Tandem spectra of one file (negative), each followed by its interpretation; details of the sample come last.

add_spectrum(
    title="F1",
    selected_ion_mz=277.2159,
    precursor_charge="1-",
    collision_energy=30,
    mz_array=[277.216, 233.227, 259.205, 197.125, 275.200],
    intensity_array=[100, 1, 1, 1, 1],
    ann=["C18H29O2- (precursor)", "C17H29-", "C18H27O-", "", ""]
)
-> Ion C18H29O2-, likely [M-H]- of C18H30O2; structure open. Class: Fatty Acyls. Retention 86 s.

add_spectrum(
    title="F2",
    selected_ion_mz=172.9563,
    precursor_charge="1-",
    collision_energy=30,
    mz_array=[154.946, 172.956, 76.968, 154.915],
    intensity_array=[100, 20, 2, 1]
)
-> Composition C7H3Cl2O-; not identified further. May be an in-source fragment. Retention 109 s.

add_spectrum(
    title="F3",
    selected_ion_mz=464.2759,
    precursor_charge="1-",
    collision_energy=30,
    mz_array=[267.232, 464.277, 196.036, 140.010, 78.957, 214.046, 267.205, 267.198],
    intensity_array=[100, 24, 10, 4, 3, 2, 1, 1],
    ann=["C17H31O2-", "C22H43NO7P- (precursor)", "C5H11NO5P-", "", "", "", "", ""]
)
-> LPE 17:1, C22H44NO7P, [M-H]-; lysophosphatidylethanolamine by its class-specific fragments. Retention 79 s.

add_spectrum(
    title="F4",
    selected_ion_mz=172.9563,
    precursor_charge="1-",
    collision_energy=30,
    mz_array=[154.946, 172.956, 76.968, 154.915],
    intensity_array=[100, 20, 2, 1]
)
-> Composition C7H3Cl2O-; not identified further. May be an in-source fragment. Retention 101 s.

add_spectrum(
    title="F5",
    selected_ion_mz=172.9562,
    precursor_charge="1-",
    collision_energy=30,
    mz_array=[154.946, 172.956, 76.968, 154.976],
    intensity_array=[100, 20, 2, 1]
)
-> Composition C7H3Cl2O-; not identified further. May be an in-source fragment. Retention 99 s.

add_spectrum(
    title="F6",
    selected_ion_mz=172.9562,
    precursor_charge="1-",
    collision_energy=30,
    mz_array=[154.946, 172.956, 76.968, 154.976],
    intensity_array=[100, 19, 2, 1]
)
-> Composition C7H3Cl2O-; not identified further. May be an in-source fragment. Retention 84 s.

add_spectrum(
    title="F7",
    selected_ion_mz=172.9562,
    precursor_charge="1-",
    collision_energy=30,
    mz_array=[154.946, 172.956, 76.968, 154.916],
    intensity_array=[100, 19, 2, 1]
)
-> Composition C7H3Cl2O-; not identified further. May be an in-source fragment. Retention 87 s.

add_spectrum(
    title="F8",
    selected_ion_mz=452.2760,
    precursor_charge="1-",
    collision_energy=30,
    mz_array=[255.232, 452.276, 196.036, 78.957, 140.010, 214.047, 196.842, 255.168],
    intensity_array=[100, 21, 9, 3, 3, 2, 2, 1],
    ann=["C16H31O2-", "C21H43NO7P- (precursor)", "C5H11NO5P-", "", "", "", "", ""]
)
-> LPE 16:0, C21H44NO7P, [M-H]-; lysophosphatidylethanolamine by its class-specific fragments. Retention 84 s.

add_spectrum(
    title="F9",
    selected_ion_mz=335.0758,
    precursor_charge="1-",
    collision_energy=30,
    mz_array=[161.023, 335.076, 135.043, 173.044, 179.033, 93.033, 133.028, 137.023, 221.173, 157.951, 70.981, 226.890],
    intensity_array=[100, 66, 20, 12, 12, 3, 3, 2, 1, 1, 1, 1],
    ann=["C9H5O3-", "C16H15O8- (precursor)", "C8H7O2-", "C7H9O5-", "C9H7O4-", "", "", "", "", "", "", ""]
)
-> Ion C16H15O8-, likely [M-H]- of C16H16O8; structure open. Retention 82 s.
Ranked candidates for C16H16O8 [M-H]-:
- 3-Caffeoylquinic acid lactone, O=C(C=Cc1ccc(O)c(O)c1)OC1CC2(O)CC(OC2=O)C1O (10%)
- 4-Caffeoyl-1,5-quinide, O=C(C=Cc1ccc(O)c(O)c1)OC1C(O)CC2(O)CC1OC2=O (9%)
- 4-o-caffeoylshikimic acid, O=C(C=Cc1ccc(O)c(O)c1)OC1C(O)C=C(C(=O)O)CC1O (4%)
- Dactylifric acid, O=C(C=Cc1ccc(O)c(O)c1)OC1C=C(C(=O)O)CC(O)C1O (4%)
- O=C(C=Cc1ccc(O)c(O)c1)OC1CC2(O)CC(O)C1OC2=O (3%)
- not listed (70%)

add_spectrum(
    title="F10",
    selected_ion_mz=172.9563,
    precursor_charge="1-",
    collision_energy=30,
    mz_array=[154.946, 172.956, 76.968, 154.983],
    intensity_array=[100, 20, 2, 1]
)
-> Composition C7H3Cl2O-; not identified further. May be an in-source fragment. Retention 81 s.

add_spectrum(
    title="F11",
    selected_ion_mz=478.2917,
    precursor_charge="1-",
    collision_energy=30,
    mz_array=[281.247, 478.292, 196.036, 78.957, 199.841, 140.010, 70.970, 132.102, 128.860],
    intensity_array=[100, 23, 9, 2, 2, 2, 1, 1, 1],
    ann=["C18H33O2-", "C23H45NO7P- (precursor)", "C5H11NO5P-", "", "", "", "", "", ""]
)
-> Level 3: LPE 18:1 | C23H46NO7P | [M-H]-. Retention 98 s.

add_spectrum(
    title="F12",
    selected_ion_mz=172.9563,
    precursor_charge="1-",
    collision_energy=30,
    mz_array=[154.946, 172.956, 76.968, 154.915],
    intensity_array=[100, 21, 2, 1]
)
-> Composition C7H3Cl2O-; not identified further. May be an in-source fragment. Retention 97 s.

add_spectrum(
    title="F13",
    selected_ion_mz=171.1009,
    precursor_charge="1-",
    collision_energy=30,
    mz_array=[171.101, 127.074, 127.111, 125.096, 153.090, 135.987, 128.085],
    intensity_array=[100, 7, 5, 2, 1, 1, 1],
    ann=["C9H15O3- (precursor)", "C7H11O2-", "C8H15O-", "C8H13O-", "C9H13O2-", "", ""]
)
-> Tentative composition C9H15O3-. Retention 85 s.

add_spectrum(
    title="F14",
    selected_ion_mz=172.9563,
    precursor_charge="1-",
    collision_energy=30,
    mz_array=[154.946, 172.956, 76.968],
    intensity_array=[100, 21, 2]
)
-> Composition C7H3Cl2O-; not identified further. May be an in-source fragment. Retention 111 s.

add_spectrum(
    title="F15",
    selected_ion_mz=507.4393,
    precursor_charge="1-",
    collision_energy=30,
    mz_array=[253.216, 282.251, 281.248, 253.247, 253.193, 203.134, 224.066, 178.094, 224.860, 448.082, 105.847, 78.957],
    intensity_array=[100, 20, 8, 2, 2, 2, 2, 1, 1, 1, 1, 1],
    ann=["C16H29O2-", "", "C18H33O2-", "", "", "", "", "", "", "", "", ""]
)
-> Composition C32H59O4-; not identified further. Retention 100 s.

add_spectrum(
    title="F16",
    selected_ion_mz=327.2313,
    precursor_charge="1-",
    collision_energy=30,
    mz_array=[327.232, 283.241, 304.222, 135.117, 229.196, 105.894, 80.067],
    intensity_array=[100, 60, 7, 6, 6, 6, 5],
    ann=["C22H31O2- (precursor)", "C21H31-", "", "C10H15-", "C17H25-", "", ""]
)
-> Lipid FA 22:6 (C22H32O2, [M-H]-); chains and positions are not fixed. Retention 99 s.

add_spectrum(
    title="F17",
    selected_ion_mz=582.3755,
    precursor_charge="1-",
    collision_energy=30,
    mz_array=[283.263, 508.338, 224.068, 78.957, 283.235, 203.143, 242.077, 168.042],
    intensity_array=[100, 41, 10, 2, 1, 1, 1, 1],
    ann=["C18H35O2-", "C25H51NO7P-", "C7H15NO5P-", "O3P-", "", "", "C7H17NO6P-", "C4H11NO4P-"]
)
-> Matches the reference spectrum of LPC 18:0: C26H54NO7P, ion [M+CH3COO]-. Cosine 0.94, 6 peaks. Retention 129 s.

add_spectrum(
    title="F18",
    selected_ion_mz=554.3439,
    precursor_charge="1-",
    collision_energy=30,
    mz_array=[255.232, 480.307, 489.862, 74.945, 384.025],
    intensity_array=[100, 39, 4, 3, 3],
    ann=["C16H31O2-", "C23H47NO7P-", "", "", ""]
)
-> Composition C26H53NO9P-; not identified further. Retention 80 s.

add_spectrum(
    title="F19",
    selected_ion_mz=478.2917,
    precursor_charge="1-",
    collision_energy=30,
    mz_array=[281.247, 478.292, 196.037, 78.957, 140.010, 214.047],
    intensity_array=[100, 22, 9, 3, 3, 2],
    ann=["C18H33O2-", "C23H45NO7P- (precursor)", "C5H11NO5P-", "", "", ""]
)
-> [M-H]- of LPE 18:1, C23H46NO7P (rule-based lipid annotation). Retention 94 s.

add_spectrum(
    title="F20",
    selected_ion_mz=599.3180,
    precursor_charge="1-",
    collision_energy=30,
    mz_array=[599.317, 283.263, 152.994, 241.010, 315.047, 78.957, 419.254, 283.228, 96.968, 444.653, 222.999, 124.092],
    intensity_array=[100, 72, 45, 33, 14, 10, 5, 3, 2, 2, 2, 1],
    ann=["C27H52O12P- (precursor)", "C18H35O2-", "C3H6O5P-", "C6H10O8P-", "", "O3P-", "C21H40O6P-", "", "", "", "", ""]
)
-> Level 3: LPI 18:0 | C27H53O12P | [M-H]-. Retention 79 s.

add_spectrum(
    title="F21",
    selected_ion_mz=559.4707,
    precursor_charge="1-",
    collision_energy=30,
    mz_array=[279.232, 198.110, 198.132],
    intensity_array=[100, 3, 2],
    ann=["C18H31O2-", "", ""]
)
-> Composition C36H63O4-; not identified further. Retention 118 s.

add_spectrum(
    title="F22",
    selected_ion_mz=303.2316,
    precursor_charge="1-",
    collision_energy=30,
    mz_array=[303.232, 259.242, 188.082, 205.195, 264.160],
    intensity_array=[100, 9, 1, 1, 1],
    ann=["C20H31O2- (precursor)", "C19H31-", "", "C15H25-", ""]
)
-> Composition C20H31O2-; not identified further. May be an in-source fragment. Retention 113 s.

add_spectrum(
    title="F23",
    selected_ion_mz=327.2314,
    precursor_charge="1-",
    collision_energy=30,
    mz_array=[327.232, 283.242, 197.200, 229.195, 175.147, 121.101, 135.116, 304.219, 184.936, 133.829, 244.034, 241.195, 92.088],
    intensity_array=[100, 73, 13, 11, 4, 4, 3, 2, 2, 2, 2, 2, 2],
    ann=["C22H31O2- (precursor)", "C21H31-", "", "C17H25-", "C13H19-", "C9H13-", "", "", "", "", "", "", ""]
)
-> Lipid FA 22:6 (C22H32O2, [M-H]-); chains and positions are not fixed. Retention 94 s.

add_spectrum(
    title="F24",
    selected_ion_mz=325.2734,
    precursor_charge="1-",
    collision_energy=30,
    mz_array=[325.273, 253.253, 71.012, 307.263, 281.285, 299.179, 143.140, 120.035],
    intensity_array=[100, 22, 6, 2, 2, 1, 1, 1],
    ann=["C20H37O3- (precursor)", "C17H33O-", "", "C20H35O2-", "C19H37O-", "", "", ""]
)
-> Composition C20H37O3-; not identified further. Retention 122 s.

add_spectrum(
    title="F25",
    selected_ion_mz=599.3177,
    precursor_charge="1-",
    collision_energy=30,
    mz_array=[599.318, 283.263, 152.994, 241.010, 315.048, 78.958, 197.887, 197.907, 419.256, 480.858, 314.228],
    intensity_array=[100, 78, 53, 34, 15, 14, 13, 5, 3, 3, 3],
    ann=["C27H52O12P- (precursor)", "C18H35O2-", "C3H6O5P-", "C6H10O8P-", "", "O3P-", "", "", "C21H40O6P-", "", ""]
)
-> LPI 18:0, C27H53O12P, [M-H]-; lysophosphatidylinositol by its class-specific fragments. Retention 84 s.

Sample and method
Sample origin: Homo sapiens
MS platform: Thermo Q Exactive Plus Orbitrap
Sample metadata: method: CSH, negative mode; time: time point 8; material: jejunum lumen supernatant; factor: Time point 8
Project: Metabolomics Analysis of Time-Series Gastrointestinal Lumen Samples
